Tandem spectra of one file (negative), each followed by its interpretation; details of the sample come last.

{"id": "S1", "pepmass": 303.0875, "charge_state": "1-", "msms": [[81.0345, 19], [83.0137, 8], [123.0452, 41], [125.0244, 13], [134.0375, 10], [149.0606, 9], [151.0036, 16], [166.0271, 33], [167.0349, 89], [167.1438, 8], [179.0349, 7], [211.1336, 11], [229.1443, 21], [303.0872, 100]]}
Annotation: Level 3: related to the [M-H]- ion of phloretin, O=C(CCc1ccc(O)cc1)c1c(O)cc(O)cc1O, with +CH2O (+30.0106 Da). Ion C16H15O6-, neutral C16H16O6. The formula is firmer than the structure. CE 27.5.
Assigned peaks: 303.0872 = C16H15O6- (precursor) | 179.0349 = C9H7O4- loss of C7H8O2 | 167.0349 = C8H7O4- loss of C8H8O2 | 166.0271 = C8H6O4-• | 149.0606 = C9H9O2- loss of C7H6O4 | 125.0244 = C6H5O3- loss of C10H10O3 | 123.0452 = C7H7O2- loss of C9H8O4 | 83.0137 = C4H3O2- | 81.0345 = C5H5O-

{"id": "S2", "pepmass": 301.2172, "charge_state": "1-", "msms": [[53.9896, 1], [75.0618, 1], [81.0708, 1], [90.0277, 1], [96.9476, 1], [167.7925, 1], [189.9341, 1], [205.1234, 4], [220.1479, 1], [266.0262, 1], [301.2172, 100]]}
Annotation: The ion is C20H29O2-. CE 27.5.
Assigned peaks: 301.2172 = C20H29O2- (precursor) | 220.1479 = C14H20O2-• | 205.1234 = C13H17O2- loss of C7H12 | 81.0708 = C6H9-

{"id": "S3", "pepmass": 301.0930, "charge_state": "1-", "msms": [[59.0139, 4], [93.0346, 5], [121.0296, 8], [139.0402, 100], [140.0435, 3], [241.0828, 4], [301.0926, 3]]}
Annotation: Likely formula C13H18O8 ([M-H]-, ion C13H17O8-). CE 27.5.
Chance of each structure for C13H18O8 [M-H]-: Calleryanin, OCc1ccc(OC2OC(CO)C(O)C(O)C2O)c(O)c1, p=0.07 | OCc1ccc(O)c(OC2OC(CO)C(O)C(O)C2O)c1 (in silico), p=0.03 | none of these, p=0.90
Assigned peaks: 301.0926 = C13H17O8- (precursor) | 139.0402 = C7H7O3- loss of C6H10O5 | 121.0296 = C7H5O2- loss of C6H12O6 | 93.0346 = C6H5O-

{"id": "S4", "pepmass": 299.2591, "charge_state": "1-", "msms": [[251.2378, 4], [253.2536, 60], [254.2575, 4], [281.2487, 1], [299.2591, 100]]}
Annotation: The ion is C18H35O3-. CE 27.5.
Assigned peaks: 299.2591 = C18H35O3- (precursor) | 253.2536 = C17H33O- loss of CH2O2 | 251.2378 = C17H31O- loss of CH4O2

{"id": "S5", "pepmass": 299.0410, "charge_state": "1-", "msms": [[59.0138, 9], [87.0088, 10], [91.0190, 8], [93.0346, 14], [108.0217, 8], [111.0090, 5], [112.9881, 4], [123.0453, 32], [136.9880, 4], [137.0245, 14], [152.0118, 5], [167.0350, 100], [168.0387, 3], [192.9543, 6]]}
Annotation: Likely formula C12H12O9 ([M-H]-, ion C12H11O9-). CE 27.5.
Assigned peaks: 167.0350 = C8H7O4- loss of C4H4O5 | 137.0245 = C7H5O3- loss of C5H6O6 | 123.0453 = C7H7O2- loss of C5H4O7 | 111.0090 = C5H3O3- loss of C7H8O6 | 93.0346 = C6H5O- | 87.0088 = C3H3O3- | 59.0138 = C2H3O2-

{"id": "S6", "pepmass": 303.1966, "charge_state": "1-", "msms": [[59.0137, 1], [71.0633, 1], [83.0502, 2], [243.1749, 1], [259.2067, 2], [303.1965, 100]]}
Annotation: The ion is C19H27O3-. CE 27.5.
Assigned peaks: 303.1965 = C19H27O3- (precursor) | 259.2067 = C18H27O- loss of CO2 | 243.1749 = C17H23O- loss of C2H4O2 | 83.0502 = C5H7O- | 59.0137 = C2H3O2-

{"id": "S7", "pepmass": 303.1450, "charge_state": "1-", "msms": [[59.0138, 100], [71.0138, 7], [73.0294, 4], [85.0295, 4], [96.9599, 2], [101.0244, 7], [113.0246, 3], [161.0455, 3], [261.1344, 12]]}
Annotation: The ion is C14H23O7-. CE 27.5.
Assigned peaks: 261.1344 = C12H21O6- loss of C2H2O | 101.0244 = C4H5O3- | 85.0295 = C4H5O2- | 71.0138 = C3H3O2- | 59.0138 = C2H3O2-

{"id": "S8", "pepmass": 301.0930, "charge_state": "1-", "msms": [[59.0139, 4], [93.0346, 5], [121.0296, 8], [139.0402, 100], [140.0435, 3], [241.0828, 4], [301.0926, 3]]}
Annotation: Likely formula C13H18O8 ([M-H]-, ion C13H17O8-). CE 27.5.
Chance of each structure for C13H18O8 [M-H]-: Calleryanin, OCc1ccc(OC2OC(CO)C(O)C(O)C2O)c(O)c1, p=0.07 | OCc1ccc(O)c(OC2OC(CO)C(O)C(O)C2O)c1 (in silico), p=0.03 | none of these, p=0.90
Assigned peaks: 301.0926 = C13H17O8- (precursor) | 139.0402 = C7H7O3- loss of C6H10O5 | 121.0296 = C7H5O2- loss of C6H12O6 | 93.0346 = C6H5O-

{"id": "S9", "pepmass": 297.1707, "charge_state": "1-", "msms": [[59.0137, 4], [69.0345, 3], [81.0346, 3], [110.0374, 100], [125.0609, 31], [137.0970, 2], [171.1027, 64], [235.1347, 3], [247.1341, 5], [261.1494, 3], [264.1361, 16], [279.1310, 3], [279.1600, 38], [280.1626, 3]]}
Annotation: The ion is C16H25O5-. CE 27.5.
Assigned peaks: 279.1600 = C16H23O4- loss of H2O | 247.1341 = C15H19O3- loss of CH6O2 | 171.1027 = C9H15O3- loss of C7H10O2 | 125.0609 = C7H9O2- loss of C9H16O3 | 110.0374 = C6H6O2-• | 59.0137 = C2H3O2-

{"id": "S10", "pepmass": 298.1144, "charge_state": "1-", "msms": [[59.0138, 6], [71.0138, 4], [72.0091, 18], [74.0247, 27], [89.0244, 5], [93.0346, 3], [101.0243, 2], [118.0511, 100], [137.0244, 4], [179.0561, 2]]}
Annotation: The ion is C10H20NO9-. CE 27.5.
Assigned peaks: 118.0511 = C4H8NO3- loss of C6H12O6 | 89.0244 = C3H5O3- | 74.0247 = C2H4NO2- | 72.0091 = C2H2NO2- | 71.0138 = C3H3O2- | 59.0138 = C2H3O2-

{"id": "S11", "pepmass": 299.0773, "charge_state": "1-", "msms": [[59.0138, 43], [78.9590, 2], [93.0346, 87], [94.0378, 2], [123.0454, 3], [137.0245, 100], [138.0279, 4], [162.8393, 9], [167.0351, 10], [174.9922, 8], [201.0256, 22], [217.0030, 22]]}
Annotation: Likely formula C13H16O8 ([M-H]-, ion C13H15O8-). Likely class: Organooxygen compounds. CE 27.5.
Chance of each structure for C13H16O8 [M-H]-: Benzoic acid + 1O, O-Hex, O=C(O)c1ccc(OC2OC(CO)C(O)C(O)C2O)cc1, p=0.15 | none of these, p=0.85
Assigned peaks: 167.0351 = C8H7O4- loss of C5H8O4 | 137.0245 = C7H5O3- loss of C6H10O5 | 93.0346 = C6H5O- | 59.0138 = C2H3O2-

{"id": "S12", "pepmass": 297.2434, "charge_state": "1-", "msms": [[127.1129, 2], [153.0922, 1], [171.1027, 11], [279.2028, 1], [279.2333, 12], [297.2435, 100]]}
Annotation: The ion is C18H33O3-. CE 27.5.
Assigned peaks: 297.2435 = C18H33O3- (precursor) | 279.2333 = C18H31O2- loss of H2O | 171.1027 = C9H15O3- loss of C9H18 | 153.0922 = C9H13O2- loss of C9H20O | 127.1129 = C8H15O- loss of C10H18O2

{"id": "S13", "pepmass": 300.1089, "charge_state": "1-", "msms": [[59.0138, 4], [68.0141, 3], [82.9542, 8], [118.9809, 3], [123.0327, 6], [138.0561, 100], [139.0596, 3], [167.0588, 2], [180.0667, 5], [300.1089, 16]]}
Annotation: The ion is C13H18NO7-. CE 27.5.
Assigned peaks: 300.1089 = C13H18NO7- (precursor) | 180.0667 = C9H10NO3- loss of C4H8O4 | 138.0561 = C7H8NO2- loss of C6H10O5 | 59.0138 = C2H3O2-

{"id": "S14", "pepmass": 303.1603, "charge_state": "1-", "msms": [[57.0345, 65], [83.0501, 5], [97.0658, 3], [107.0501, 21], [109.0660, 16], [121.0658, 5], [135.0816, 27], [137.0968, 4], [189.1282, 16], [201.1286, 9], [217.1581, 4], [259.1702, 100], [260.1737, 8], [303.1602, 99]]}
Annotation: The ion is C18H23O4-. Likely class: Prenol lipids. CE 27.5.
Assigned peaks: 303.1602 = C18H23O4- (precursor) | 259.1702 = C17H23O2- loss of CO2 | 201.1286 = C14H17O- loss of C4H6O3 | 189.1282 = C13H17O- loss of C5H6O3 | 137.0968 = C9H13O- loss of C9H10O3 | 135.0816 = C9H11O- loss of C9H12O3 | 121.0658 = C8H9O- loss of C10H14O3 | 109.0660 = C7H9O- loss of C11H14O3 | 107.0501 = C7H7O- loss of C11H16O3 | 83.0501 = C5H7O- | 57.0345 = C3H5O-

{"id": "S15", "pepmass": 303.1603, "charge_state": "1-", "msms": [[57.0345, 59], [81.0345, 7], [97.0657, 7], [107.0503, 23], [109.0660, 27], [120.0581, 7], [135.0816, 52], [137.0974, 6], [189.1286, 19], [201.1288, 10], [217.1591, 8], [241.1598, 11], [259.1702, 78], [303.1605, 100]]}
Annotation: The ion is C18H23O4-. Likely class: Prenol lipids. CE 27.5.
Assigned peaks: 303.1605 = C18H23O4- (precursor) | 259.1702 = C17H23O2- loss of CO2 | 241.1598 = C17H21O- loss of CH2O3 | 217.1591 = C15H21O- loss of C3H2O3 | 201.1288 = C14H17O- loss of C4H6O3 | 189.1286 = C13H17O- loss of C5H6O3 | 137.0974 = C9H13O- loss of C9H10O3 | 135.0816 = C9H11O- loss of C9H12O3 | 109.0660 = C7H9O- loss of C11H14O3 | 107.0503 = C7H7O- loss of C11H16O3 | 97.0657 = C6H9O- | 81.0345 = C5H5O- | 57.0345 = C3H5O-

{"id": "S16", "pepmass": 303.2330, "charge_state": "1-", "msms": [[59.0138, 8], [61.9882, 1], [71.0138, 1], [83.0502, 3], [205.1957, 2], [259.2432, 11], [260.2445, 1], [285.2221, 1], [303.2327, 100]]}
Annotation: The ion is C20H31O2-. CE 27.5.
Assigned peaks: 303.2327 = C20H31O2- (precursor) | 285.2221 = C20H29O- loss of H2O | 259.2432 = C19H31- loss of CO2 | 205.1957 = C15H25- loss of C5H6O2 | 83.0502 = C5H7O- | 71.0138 = C3H3O2- | 59.0138 = C2H3O2-

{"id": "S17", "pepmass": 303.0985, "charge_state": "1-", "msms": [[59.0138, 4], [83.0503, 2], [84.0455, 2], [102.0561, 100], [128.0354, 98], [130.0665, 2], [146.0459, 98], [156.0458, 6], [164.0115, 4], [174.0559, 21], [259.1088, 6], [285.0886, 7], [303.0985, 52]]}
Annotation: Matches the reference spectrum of Indole-3-acetyl-L-glutamic acid. Formula C15H16N2O5, ion [M-H]-, structure [nH]1cc(CC(=O)NC(CCC(=O)O)C(=O)O)c2ccccc12. CE 27.5.
Assigned peaks: 303.0985 = C15H15N2O5- (precursor) | 285.0886 = C15H13N2O4- loss of H2O | 259.1088 = C14H15N2O3- loss of CO2 | 174.0559 = C10H8NO2- loss of C5H7NO3 | 156.0458 = C10H6NO- (piece *C(=O)Cc1c[nH]c2ccccc12) | 146.0459 = C5H8NO4- (piece *NC(CCC(=O)O)C(=O)O) | 128.0354 = C5H6NO3- loss of C10H9NO2 | 102.0561 = C4H8NO2-

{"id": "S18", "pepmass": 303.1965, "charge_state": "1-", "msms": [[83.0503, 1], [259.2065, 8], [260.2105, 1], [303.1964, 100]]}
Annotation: Likely formula C19H28O3 ([M-H]-, ion C19H27O3-). CE 27.5.
Assigned peaks: 303.1964 = C19H27O3- (precursor) | 259.2065 = C18H27O- loss of CO2 | 83.0503 = C5H7O-

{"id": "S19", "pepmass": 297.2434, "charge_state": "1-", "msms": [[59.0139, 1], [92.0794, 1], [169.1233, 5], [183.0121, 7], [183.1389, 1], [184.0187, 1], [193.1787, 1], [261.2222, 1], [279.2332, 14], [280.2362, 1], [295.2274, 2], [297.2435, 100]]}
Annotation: The ion is C18H33O3-. Likely class: Fatty Acyls. CE 27.5.
Assigned peaks: 297.2435 = C18H33O3- (precursor) | 279.2332 = C18H31O2- loss of H2O | 261.2222 = C18H29O- loss of 2 H2O | 183.1389 = C11H19O2- loss of C7H14O | 169.1233 = C10H17O2- loss of C8H16O | 59.0139 = C2H3O2-

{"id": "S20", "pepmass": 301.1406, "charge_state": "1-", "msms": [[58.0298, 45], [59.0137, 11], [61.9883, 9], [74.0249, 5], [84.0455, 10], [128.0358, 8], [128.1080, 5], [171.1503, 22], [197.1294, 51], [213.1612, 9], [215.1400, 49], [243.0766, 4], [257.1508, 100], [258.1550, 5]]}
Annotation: The ion is C13H21N2O6-. Likely class: Carboxylic acids and derivatives. CE 27.5.
Assigned peaks: 257.1508 = C12H21N2O4- loss of CO2 | 215.1400 = C10H19N2O3- loss of C3H2O3 | 213.1612 = C11H21N2O2- loss of C2O4 | 197.1294 = C10H17N2O2- loss of C3H4O4 | 171.1503 = C9H19N2O- loss of C4H2O5 | 128.1080 = C7H14NO- loss of C6H7NO5 | 128.0358 = C5H6NO3- loss of C8H15NO3 | 84.0455 = C4H6NO- | 74.0249 = C2H4NO2- | 59.0137 = C2H3O2- | 58.0298 = C2H4NO-

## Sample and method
Source given for the study: Sagittaria trifolia
Acquired on: Q Exactive
Dataset: Reference metabolome of Sagittaria trifolia, several tissues, redundant spectra removed
